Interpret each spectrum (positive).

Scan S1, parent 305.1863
112.1122   130 "C7H14N+"
120.0808   33
146.0966   154 "C10H12N+"
192.1021   999 "C11H14NO2+"
193.1057   55
259.1809   32
305.1865   162 "precursor"
Interpretation: Likely formula C17H24N2O3 ([M+H]+, ion C17H25N2O3+). Class: Carboxylic acids and derivatives. Observed at 199 s.

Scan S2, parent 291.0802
118.0652   230 "C8H8N+"
130.0653   100 "C9H8N+"
146.0272   999 "C5H8NO2S+"
174.0222   119 "C6H8NO3S+"
192.0327   54
219.0590   64 "C11H11N2OS+"
263.0853   195 "C13H15N2O2S+"
291.0801   375 "precursor"
Interpretation: Best ion formula, uncertain: C14H15N2O3S+. Observed at 208 s.

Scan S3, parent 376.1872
120.0809   999 "C8H10N+"
121.0842   49
130.0653   303 "C9H8N+"
141.1023   67 "C7H13N2O+"
166.0866   446 "C9H12NO2+"
169.0975   134 "C8H13N2O2+"
199.1083   40 "C9H15N2O3+"
211.1080   770 "C10H15N2O3+"
212.1117   41
229.1186   82 "C10H17N2O4+"
229.1549   77 "C11H21N2O3+"
245.1499   108 "C11H21N2O4+"
289.0096   59
290.0129   99
328.1652   41 "C18H22N3O3+"
333.9900   30
334.9926   137
335.9849   66
358.1769   68 "C19H24N3O4+"
376.1867   34 "precursor"
Interpretation: Ion formula C19H26N3O5+; adduct and structure open. Observed at 220 s.

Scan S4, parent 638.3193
102.0552   113 "C4H8NO2+"
120.0809   291 "C8H10N+"
129.1022   45 "C6H13N2O+"
166.0865   236 "C9H12NO2+"
183.1131   107 "C9H15N2O2+"
199.1079   142 "C9H15N2O3+"
201.1234   81 "C9H17N2O3+"
211.1075   36
217.1339   390 "C13H17N2O+"
227.1030   671 "C10H15N2O4+"
229.1189   95 "C10H17N2O4+"
245.1288   551 "C14H17N2O2+"
246.1322   40
265.1549   110 "C14H21N2O3+"
298.1759   57 "C14H24N3O4+"
326.1716   543 "C15H24N3O5+"
327.1748   56
346.1761   86 "C18H24N3O4+"
356.1617   98 "C19H22N3O4+"
374.1715   999 "C19H24N3O5+"
375.1752   117
445.2452   395 "C23H33N4O5+"
446.2475   56
473.2396   312 "C24H33N4O6+"
474.2417   40
491.2508   277 "C24H35N4O7+"
492.2553   41
638.3192   150 "precursor"
Interpretation: Likely formula C33H43N5O8 ([M+H]+, ion C33H44N5O8+). Observed at 221 s.
Structure candidates for C33H43N5O8 [M+H]+, most likely first: CC(C)C(NC(=O)C(CCC(=O)O)NC(=O)C1CCCN1C(=O)C(N)Cc1ccccc1)C(=O)NC(Cc1ccccc1)C(=O)O (in silico): 0.22 | other: 0.78

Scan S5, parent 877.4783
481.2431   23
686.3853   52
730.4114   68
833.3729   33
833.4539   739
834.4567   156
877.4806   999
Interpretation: Likely formula C43H66N8O10 ([M+Na]+, ion C43H66N8NaO10+). Observed at 226 s.

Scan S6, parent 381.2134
110.0715   350 "C5H8N3+"
123.0805   40 "C8H11O+"
194.1291   37
222.1240   999 "C11H16N3O2+"
223.0536   56
223.1273   65
250.1189   717 "C12H16N3O3+"
251.1222   52
268.1295   207 "C12H18N3O4+"
335.2082   41 "C17H27N4O3+"
363.2033   52 "C18H27N4O4+"
381.2131   411 "precursor"
Interpretation: Likely formula C18H28N4O5 ([M+H]+, ion C18H29N4O5+). Class: Carboxylic acids and derivatives. Observed at 233 s.

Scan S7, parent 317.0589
160.0218   42 "C9H6NS+"
195.0555   120 "C12H7N2O+"
222.0791   102 "C14H10N2O+•"
227.0640   175 "C13H11N2S+"
240.0352   33
253.0434   179 "C14H9N2OS+"
255.0589   999 "C14H11N2OS+"
256.0625   92
299.0489   300 "C15H11N2O3S+"
300.0518   31
317.0594   296 "precursor"
Interpretation: Likely formula C15H12N2O4S ([M+H]+, ion C15H13N2O4S+). Observed at 234 s.

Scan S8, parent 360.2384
109.0285   30
126.0551   335 "C6H8NO2+"
144.0657   999 "C6H10NO3+"
145.0690   32
163.1483   41 "C12H19+"
264.1961   30
276.1964   46 "C17H26NO2+"
294.2067   491 "C17H28NO3+"
295.2104   46
324.2173   46 "C18H30NO4+"
342.2279   78 "C18H32NO5+"
Interpretation: Ion formula C18H34NO6+; adduct and structure open. Observed at 272 s.

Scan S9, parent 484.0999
121.0285   999 "C7H5O2+"
122.0318   44
130.0653   236 "C9H8N+"
158.0273   67 "C6H8NO2S+"
158.0603   142 "C10H8NO+"
173.0382   173
173.0712   98 "C10H9N2O+"
197.0711   194 "C12H9N2O+"
199.0869   69 "C12H11N2O+"
201.0155   42 "C7H9N2OS2+"
219.0260   366
231.0767   181 "C12H11N2O3+"
243.0590   137 "C13H11N2OS+"
245.0746   39
247.0209   679
248.0249   38
277.0646   64
309.0366   84
313.0644   50 "C16H13N2O3S+"
330.0911   387 "C16H16N3O3S+"
331.0940   45
336.0838   58 "C15H18N3O2S2+"
364.0789   596 "C16H18N3O3S2+"
365.0819   69
367.0421   37
438.0946   244 "C22H20N3O3S2+"
439.0978   48
466.0894   95 "C23H20N3O4S2+"
Interpretation: Likely formula C23H21N3O5S2 ([M+H]+, ion C23H22N3O5S2+). Observed at 277 s.

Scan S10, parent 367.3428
123.0416   38
290.2841   33
306.2791   30
308.2951   999 "C20H38NO+"
309.2986   129
347.2446   47
349.3333   36
350.3169   265 "C21H40N3O+"
351.3205   46
367.3434   541 "precursor"
Interpretation: Likely formula C21H42N4O ([M+H]+, ion C21H43N4O+). Observed at 338 s.
Structure candidates for C21H42N4O [M+H]+, most likely first: N-[2-(diaminomethylideneamino)ethyl]octadec-9-enamide, CCCCCCCCC=CCCCCCCCC(=O)NCCN=C(N)N: 0.17 | CCCCCCC=CCCCCCCCCNC(=O)CCCN=C(N)N (in silico): 0.03 | other: 0.80

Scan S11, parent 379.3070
156.0770   53 "C6H10N3O2+"
224.2376   42 "C15H30N+"
290.2482   187 "C19H32NO+"
302.2482   321 "C20H32NO+"
303.2516   34
319.2749   999 "C20H35N2O+"
320.2779   109
344.2700   86 "C21H34N3O+"
361.2966   233 "C21H37N4O+"
379.3073   94 "precursor"
Interpretation: Ion formula C21H39N4O2+; adduct and structure open. Observed at 348 s.

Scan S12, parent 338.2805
209.0789   14
278.2483   336 "C18H32NO+"
279.2521   30
338.2807   999 "precursor"
Interpretation: Likely formula C19H35N3O2 ([M+H]+, ion C19H36N3O2+). Observed at 371 s.
Structure candidates for C19H35N3O2 [M+H]+, most likely first: CCCCCCCCCCCCC(=CC(=O)O)C1CCNC(N)=N1: 0.12 | 18-(diaminomethylideneamino)octadeca-9,12-dienoic acid, NC(N)=NCCCCCC=CCC=CCCCCCCCC(=O)O: 0.04 | other: 0.84

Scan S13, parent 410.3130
112.0871   606 "C5H10N3+"
114.0551   999 "C5H8NO2+"
115.0585   30
138.0664   55 "C6H8N3O+"
210.2219   152 "C14H28N+"
255.2435   62 "C15H31N2O+"
279.2801   35
280.2387   256 "C16H30N3O+"
306.2909   50 "C19H36N3+"
307.2748   121 "C19H35N2O+"
321.3021   36
324.3014   809 "C19H38N3O+"
325.3048   106
349.2967   169 "C20H37N4O+"
366.3233   600 "C20H40N5O+"
367.3268   95
410.3131   107 "precursor"
Interpretation: Ion C21H40N5O3+; neutral C21H39N5O3, RDBE 5; structure open. Observed at 375 s.

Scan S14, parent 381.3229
156.0770   50 "C6H10N3O2+"
226.2532   44 "C15H32N+"
292.2638   161 "C19H34NO+"
304.2639   322 "C20H34NO+"
305.2673   42
321.2905   999 "C20H37N2O+"
322.2936   118
346.2858   96 "C21H36N3O+"
363.3123   230 "C21H39N4O+"
364.3155   31
381.3229   104 "precursor"
Interpretation: Best ion formula, uncertain: C21H41N4O2+. Observed at 376 s.

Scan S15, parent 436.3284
113.0711   999 "C5H9N2O+"
114.0551   35
155.0929   35
392.3389   110 "C22H42N5O+"
418.3181   113 "C23H40N5O2+"
436.3283   31 "precursor"
Interpretation: Best ion formula, uncertain: C23H42N5O3+. Observed at 380 s.
Structure candidates for C23H41N5O3 [M+H]+, most likely first: NC(N)=NCC(=CC(=O)O)C(CCCCCCCCCCCCCO)NC1=NC=CC1: 0.43 | other: 0.57

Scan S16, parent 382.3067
100.0758   34
123.0417   42
124.0872   54 "C6H10N3+"
137.0575   41
140.0820   999 "C6H10N3O+"
141.0854   51
304.2637   38
322.2744   703 "C20H36NO2+"
323.2778   91
346.2855   57 "C21H36N3O+"
364.2962   248 "C21H38N3O2+"
365.3002   37
382.3070   494 "precursor"
Interpretation: Ion formula C21H40N3O3+; adduct and structure open. Observed at 393 s.

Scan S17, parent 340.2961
280.2638   402 "C18H34NO+"
281.2672   41
340.2963   999 "precursor"
Interpretation: Likely formula C19H37N3O2 ([M+H]+, ion C19H38N3O2+). Observed at 400 s.
Structure candidates for C19H37N3O2 [M+H]+, most likely first: CCCCCCCCCCCCCCC(=CC(=O)O)CN=C(N)N (in silico): 0.08 | 18-(diaminomethylideneamino)octadec-9-enoic acid, NC(N)=NCCCCCCCCC=CCCCCCCCC(=O)O: 0.06 | other: 0.86

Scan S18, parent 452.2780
113.0711   42
173.1037   43
199.0828   806
200.0865   35
280.2639   112 "C18H34NO+"
311.2586   999 "C19H35O3+"
312.2620   161
Interpretation: Lipid: LPE 16:1 (C21H42NO7P, [M+H]+). Observed at 411 s.

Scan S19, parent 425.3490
112.0870   8 "C5H10N3+"
115.0867   13 "C5H11N2O+"
130.0864   17 "C6H12NO2+"
172.1082   134 "C7H14N3O2+"
173.0922   10 "C7H13N2O3+"
365.3166   20 "C22H41N2O2+"
366.3006   66 "C22H40NO3+"
367.3039   11
393.3227   11 "C22H41N4O2+"
408.3225   182 "C23H42N3O3+"
409.3258   33
425.3490   999 "precursor"
Interpretation: Likely formula C23H44N4O3 ([M+H]+, ion C23H45N4O3+). Observed at 413 s.

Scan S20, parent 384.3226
124.0872   52 "C6H10N3+"
128.0820   44 "C5H10N3O+"
140.0820   999 "C6H10N3O+"
156.0771   38
278.2845   39
324.2901   330 "C20H38NO2+"
325.2935   35
348.3013   60 "C21H38N3O+"
366.3121   254 "C21H40N3O2+"
384.3228   450 "precursor"
Interpretation: Best ion formula, uncertain: C21H42N3O3+. Another ion of the same compound would help confirm this. Observed at 419 s.

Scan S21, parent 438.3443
101.0598   116 "C5H9O2+"
109.1011   84 "C8H13+"
110.0714   258 "C5H8N3+"
111.0806   75 "C7H11O+"
112.0871   226 "C5H10N3+"
113.0710   91 "C5H9N2O+"
114.0551   410 "C5H8NO2+"
115.0756   74 "C6H11O2+"
123.0418   116
123.0807   183 "C8H11O+"
128.0823   192 "C5H10N3O+"
138.0661   126 "C6H8N3O+"
155.0102   97
155.0929   605 "C6H11N4O+"
156.0772   257 "C6H10N3O2+"
238.2533   73 "C16H32N+"
285.2430   548 "C17H33O3+"
289.0088   103
308.2689   75 "C18H34N3O+"
333.9890   167
352.3323   216 "C21H42N3O+"
361.2850   152 "C22H37N2O2+"
376.2950   80 "C22H38N3O2+"
393.3225   83 "C22H41N4O2+"
394.3539   192 "C22H44N5O+"
420.3339   999 "C23H42N5O2+"
421.3147   286
438.3446   861 "precursor"
Interpretation: Best ion formula, uncertain: C23H44N5O3+. Observed at 422 s.

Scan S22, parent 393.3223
114.0551   110 "C5H8NO2+"
138.0664   999 "C6H8N3O+"
139.0695   37
155.0929   117 "C6H11N4O+"
255.2799   96 "C16H35N2+"
256.2637   31
333.2910   58 "C21H37N2O+"
365.3279   36
375.3123   53 "C22H39N4O+"
393.3227   248 "precursor"
Interpretation: Ion formula C22H41N4O2+; adduct and structure open. Observed at 428 s.

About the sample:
Organism or sample type: Pseudomonas sp. GV062
Instrument: Q Exactive
Strain: Pseudomonas sp. GV062
Material: culture supernatant
Extract: methanol-water (1:1)
Method: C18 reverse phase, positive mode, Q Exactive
Medium: R2A
Dataset: Populus trees 153 microbial isolates
Tags: Populus tree, Plant-microbiome
